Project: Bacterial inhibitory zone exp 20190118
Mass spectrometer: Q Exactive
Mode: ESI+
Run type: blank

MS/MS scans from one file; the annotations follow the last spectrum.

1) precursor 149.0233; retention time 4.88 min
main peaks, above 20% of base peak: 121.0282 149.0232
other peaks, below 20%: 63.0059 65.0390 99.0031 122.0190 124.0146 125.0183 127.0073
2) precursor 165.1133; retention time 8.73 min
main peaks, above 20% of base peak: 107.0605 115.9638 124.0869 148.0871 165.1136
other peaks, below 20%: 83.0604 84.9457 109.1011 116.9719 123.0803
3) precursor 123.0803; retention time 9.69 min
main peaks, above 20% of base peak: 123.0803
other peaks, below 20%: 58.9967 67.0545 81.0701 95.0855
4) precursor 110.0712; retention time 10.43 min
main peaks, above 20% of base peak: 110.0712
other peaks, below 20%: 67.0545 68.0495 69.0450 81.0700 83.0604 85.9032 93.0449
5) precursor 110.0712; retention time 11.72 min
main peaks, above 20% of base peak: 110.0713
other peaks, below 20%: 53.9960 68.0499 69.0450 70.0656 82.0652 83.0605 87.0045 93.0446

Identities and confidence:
1 (149.0233): The ion is C8H5O3+.
Peak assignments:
65.0390 C5H5+ (loss of C3O3)
121.0282 C7H5O2+ (loss of CO)
124.0146 C6H4O3+•
149.0232 C8H5O3+ (precursor)
2 (165.1133): Ion formula probably C8H13N4+.
Peak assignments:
83.0604 C4H7N2+ (loss of C4H6N2)
107.0605 C6H7N2+ (loss of C2H6N2)
124.0869 C6H10N3+ (loss of C2H3N)
148.0871 C8H10N3+ (loss of NH3)
165.1136 C8H13N4+ (precursor)
3 (123.0803): Ion C8H11O+, likely [M+H]+ of C8H10O; structure open.
Peak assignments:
67.0545 C5H7+ (loss of C3H4O)
81.0701 C6H9+ (loss of C2H2O)
95.0855 C7H11+ (loss of CO)
123.0803 C8H11O+ (precursor)
Structure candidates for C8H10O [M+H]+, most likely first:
4-Ethylphenol, CCc1ccc(O)cc1, p=0.18
2-Phenylethanol, OCCc1ccccc1, p=0.04
2-Ethylphenol, CCc1ccccc1O, p=0.03
2-Methylbenzyl alcohol, Cc1ccccc1CO, p=0.03
not listed, p=0.72
4 (110.0712): The ion is C5H8N3+.
Peak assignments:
68.0495 C4H6N+ (loss of CH2N2)
69.0450 C3H5N2+ (loss of C2H3N)
83.0604 C4H7N2+ (loss of HCN)
93.0449 C5H5N2+ (loss of NH3)
110.0712 C5H8N3+ (precursor)
5 (110.0712): The ion is C5H8N3+.
Peak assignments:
68.0499 C4H6N+ (loss of CH2N2)
69.0450 C3H5N2+ (loss of C2H3N)
70.0656 C4H8N+ (loss of CN2)
83.0605 C4H7N2+ (loss of HCN)
93.0446 C5H5N2+ (loss of NH3)
110.0713 C5H8N3+ (precursor)
